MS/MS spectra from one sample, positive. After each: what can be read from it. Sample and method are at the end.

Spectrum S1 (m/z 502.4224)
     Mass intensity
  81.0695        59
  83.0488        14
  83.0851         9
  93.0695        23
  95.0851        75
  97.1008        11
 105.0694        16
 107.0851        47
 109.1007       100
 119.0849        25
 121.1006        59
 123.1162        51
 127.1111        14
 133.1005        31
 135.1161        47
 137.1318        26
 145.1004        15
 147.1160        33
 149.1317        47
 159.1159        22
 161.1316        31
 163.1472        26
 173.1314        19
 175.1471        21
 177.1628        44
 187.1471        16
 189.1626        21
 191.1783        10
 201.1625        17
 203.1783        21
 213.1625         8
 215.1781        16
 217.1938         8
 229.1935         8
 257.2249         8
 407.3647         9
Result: C32H56NO3+; most likely C32H52O3 as [M+NH4]+. No structure assigned. Estimated probability 0.95. Elutes at 9.5 min. Energy setting: 27.
Peak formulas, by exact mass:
81.0695 C6H9+
83.0488 C5H7O+
83.0851 C6H11+
93.0695 C7H9+
95.0851 C7H11+
97.1008 C7H13+
105.0694 C8H9+
107.0851 C8H11+
109.1007 C8H13+
119.0849 C9H11+
121.1006 C9H13+
123.1162 C9H15+
127.1111 C8H15O+
133.1005 C10H13+
135.1161 C10H15+
137.1318 C10H17+
145.1004 C11H13+
147.1160 C11H15+
149.1317 C11H17+
159.1159 C12H15+
161.1316 C12H17+
163.1472 C12H19+
173.1314 C13H17+
175.1471 C13H19+
177.1628 C13H21+
187.1471 C14H19+
189.1626 C14H21+
191.1783 C14H23+
201.1625 C15H21+
203.1783 C15H23+
213.1625 C16H21+
215.1781 C16H23+
217.1938 C16H25+
229.1935 C17H25+
257.2249 C19H29+
407.3647 C30H47+ loss of C2H9NO3

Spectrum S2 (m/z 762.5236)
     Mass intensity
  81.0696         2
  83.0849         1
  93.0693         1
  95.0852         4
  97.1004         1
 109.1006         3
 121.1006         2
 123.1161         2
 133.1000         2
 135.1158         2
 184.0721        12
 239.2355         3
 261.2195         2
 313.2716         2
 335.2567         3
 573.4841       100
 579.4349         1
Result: Fragments are those of a phosphatidylglycerol (or its isomer BMP). Mass fits PG 34:3, C40H73O10P, as [M+NH4]+. Only the total of carbons and double bonds is known. Elutes at 9.6 min. Energy setting: 27.
Peak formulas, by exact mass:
573.4841 C37H65O4+

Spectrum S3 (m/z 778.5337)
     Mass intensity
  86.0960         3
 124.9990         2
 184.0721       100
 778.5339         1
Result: C44H77NO8P+; most likely C44H76NO8P as [M+H]+. No structure assigned. Estimated probability 0.97. Elutes at 9.6 min. Energy setting: 27.
Peak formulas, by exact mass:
184.0721 C5H15NO4P+
778.5339 C44H77NO8P+ precursor

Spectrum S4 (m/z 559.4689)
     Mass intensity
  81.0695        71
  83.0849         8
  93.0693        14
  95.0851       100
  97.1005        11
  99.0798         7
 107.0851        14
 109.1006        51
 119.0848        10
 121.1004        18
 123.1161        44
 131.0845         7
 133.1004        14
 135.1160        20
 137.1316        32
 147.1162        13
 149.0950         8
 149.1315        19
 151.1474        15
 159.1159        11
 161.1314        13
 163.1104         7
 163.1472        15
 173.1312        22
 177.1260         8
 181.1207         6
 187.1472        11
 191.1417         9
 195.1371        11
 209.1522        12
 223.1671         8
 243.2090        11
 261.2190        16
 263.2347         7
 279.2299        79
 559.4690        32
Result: Ion formula C36H63O4+; adduct and structure open. Class: Fatty Acyls. Estimated probability 0.91. Elutes at 9.5 min. Energy setting: 27.
Peak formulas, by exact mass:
81.0695 C6H9+
83.0849 C6H11+
93.0693 C7H9+
95.0851 C7H11+
97.1005 C7H13+
99.0798 C6H11O+
107.0851 C8H11+
109.1006 C8H13+
119.0848 C9H11+
121.1004 C9H13+
123.1161 C9H15+
131.0845 C10H11+
133.1004 C10H13+
135.1160 C10H15+
137.1316 C10H17+
147.1162 C11H15+
149.0950 C10H13O+
149.1315 C11H17+
151.1474 C11H19+
159.1159 C12H15+
161.1314 C12H17+
163.1104 C11H15O+
163.1472 C12H19+
173.1312 C13H17+
177.1260 C12H17O+
181.1207 C11H17O2+
187.1472 C14H19+
191.1417 C13H19O+
195.1371 C12H19O2+
209.1522 C13H21O2+
223.1671 C14H23O2+
243.2090 C18H27+
261.2190 C18H29O+
263.2347 C18H31O+
279.2299 C18H31O2+
559.4690 C36H63O4+ precursor

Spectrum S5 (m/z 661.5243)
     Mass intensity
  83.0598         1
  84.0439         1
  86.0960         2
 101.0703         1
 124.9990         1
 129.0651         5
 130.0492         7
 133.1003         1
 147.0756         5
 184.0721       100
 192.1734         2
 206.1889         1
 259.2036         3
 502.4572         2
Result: Level 3: SM 31:1;O2 | C36H73N2O6P | [M+H]+. Elutes at 9.6 min. Energy setting: 27.
Peak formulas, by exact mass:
129.0651 C5H9N2O2+
130.0492 C5H8NO3+
147.0756 C5H11N2O3+
184.0721 C5H15NO4P+

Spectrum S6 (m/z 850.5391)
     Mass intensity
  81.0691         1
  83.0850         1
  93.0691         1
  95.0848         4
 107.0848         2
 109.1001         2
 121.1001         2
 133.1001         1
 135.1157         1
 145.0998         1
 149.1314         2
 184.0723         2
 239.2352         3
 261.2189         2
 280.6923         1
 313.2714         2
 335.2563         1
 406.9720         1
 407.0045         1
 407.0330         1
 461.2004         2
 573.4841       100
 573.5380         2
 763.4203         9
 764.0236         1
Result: Fragments are those of a phosphatidylinositol. Mass fits PI 34:3, C43H77O13P, as [M+NH4]+. Only the total of carbons and double bonds is known. Elutes at 9.6 min. Energy setting: 27.
Peak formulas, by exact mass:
573.4841 C37H65O4+

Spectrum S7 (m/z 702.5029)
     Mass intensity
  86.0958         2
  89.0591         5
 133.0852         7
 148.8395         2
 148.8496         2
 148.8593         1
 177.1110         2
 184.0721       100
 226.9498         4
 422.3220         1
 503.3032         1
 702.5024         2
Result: [M+H]+ of PC 30:2, C38H72NO8P (rule-based lipid annotation). Sum composition; the individual chains are not resolved. Elutes at 9.5 min. Energy setting: 27.
Peak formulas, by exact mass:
184.0721 C5H15NO4P+
702.5024 C38H73NO8P+ precursor

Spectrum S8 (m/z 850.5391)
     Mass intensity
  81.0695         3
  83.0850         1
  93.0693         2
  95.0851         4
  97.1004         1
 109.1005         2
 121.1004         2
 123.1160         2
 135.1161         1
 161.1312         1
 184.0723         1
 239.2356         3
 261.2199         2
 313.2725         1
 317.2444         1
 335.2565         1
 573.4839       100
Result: [M+NH4]+ of PI 34:3, C43H77O13P (rule-based lipid annotation). Sum composition; the individual chains are not resolved. Elutes at 9.4 min. Energy setting: 27.
Peak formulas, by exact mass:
573.4839 C37H65O4+

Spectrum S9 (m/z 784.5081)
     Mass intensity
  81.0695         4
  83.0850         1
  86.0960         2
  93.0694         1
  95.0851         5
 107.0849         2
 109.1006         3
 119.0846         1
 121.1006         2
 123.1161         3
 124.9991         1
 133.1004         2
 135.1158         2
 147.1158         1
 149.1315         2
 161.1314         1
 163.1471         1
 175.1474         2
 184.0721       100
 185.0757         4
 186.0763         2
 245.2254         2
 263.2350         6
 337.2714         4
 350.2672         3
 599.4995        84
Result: Fragments are those of a phosphatidylserine. Mass fits PS 36:4, C42H74NO10P, as [M+H]+. Sum composition; the individual chains are not resolved. Elutes at 9.5 min. Energy setting: 27.
Peak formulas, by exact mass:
81.0695 C6H9+
95.0851 C7H11+
263.2350 C18H31O+
337.2714 C21H37O3+
599.4995 C39H67O4+

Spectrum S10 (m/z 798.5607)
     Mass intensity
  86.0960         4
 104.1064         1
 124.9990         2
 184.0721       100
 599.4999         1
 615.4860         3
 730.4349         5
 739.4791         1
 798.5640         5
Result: Lipid PC 36:4;O (C44H80NO9P, [M+H]+); chains and positions are not fixed. Estimated probability 0.98. Elutes at 9.5 min. Energy setting: 27.
Peak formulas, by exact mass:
184.0721 C5H15NO4P+
798.5640 C44H81NO9P+ precursor

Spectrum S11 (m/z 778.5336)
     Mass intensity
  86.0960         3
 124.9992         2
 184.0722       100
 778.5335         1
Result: C44H77NO8P+; most likely C44H76NO8P as [M+H]+. No structure assigned. Estimated probability 0.97. Elutes at 9.5 min. Energy setting: 27.
Peak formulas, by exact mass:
184.0722 C5H15NO4P+
778.5335 C44H77NO8P+ precursor

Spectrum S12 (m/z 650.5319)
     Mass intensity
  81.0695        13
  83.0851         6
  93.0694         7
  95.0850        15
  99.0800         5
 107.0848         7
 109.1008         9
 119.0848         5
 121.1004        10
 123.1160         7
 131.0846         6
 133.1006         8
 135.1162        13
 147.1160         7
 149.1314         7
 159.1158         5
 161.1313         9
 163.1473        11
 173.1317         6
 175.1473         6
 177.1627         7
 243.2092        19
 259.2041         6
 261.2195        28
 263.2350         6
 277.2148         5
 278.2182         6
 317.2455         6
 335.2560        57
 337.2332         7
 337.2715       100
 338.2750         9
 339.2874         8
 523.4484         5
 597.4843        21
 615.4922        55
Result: C39H72NO6+; most likely C39H68O6 as [M+NH4]+. No structure assigned. Estimated probability 0.99. Elutes at 9.6 min. Energy setting: 27.
Peak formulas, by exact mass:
81.0695 C6H9+
83.0851 C6H11+
93.0694 C7H9+
95.0850 C7H11+
99.0800 C6H11O+
107.0848 C8H11+
109.1008 C8H13+
119.0848 C9H11+
121.1004 C9H13+
123.1160 C9H15+
131.0846 C10H11+
133.1006 C10H13+
135.1162 C10H15+
147.1160 C11H15+
149.1314 C11H17+
159.1158 C12H15+
161.1313 C12H17+
163.1473 C12H19+
173.1317 C13H17+
175.1473 C13H19+
177.1627 C13H21+
243.2092 C18H27+
259.2041 C18H27O+
261.2195 C18H29O+
263.2350 C18H31O+
277.2148 C18H29O2+
317.2455 C21H33O2+
335.2560 C21H35O3+
337.2332 C20H33O4+
337.2715 C21H37O3+
339.2874 C21H39O3+
523.4484 C36H59O2+
597.4843 C39H65O4+ loss of 2 H2O + NH3
615.4922 C39H67O5+ loss of H2O + NH3

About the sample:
Organism: Helicoverpa armigera
MS platform: Thermo Fusion Tribrid Orbitrap
Study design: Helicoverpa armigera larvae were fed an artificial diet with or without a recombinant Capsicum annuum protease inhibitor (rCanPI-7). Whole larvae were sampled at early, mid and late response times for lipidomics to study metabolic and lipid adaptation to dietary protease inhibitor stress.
Medium: artificial diet
Method: positive mode
Treatment: artificial diet (control)
Time: early response (0.5-6 h)
Material: whole larvae
Study: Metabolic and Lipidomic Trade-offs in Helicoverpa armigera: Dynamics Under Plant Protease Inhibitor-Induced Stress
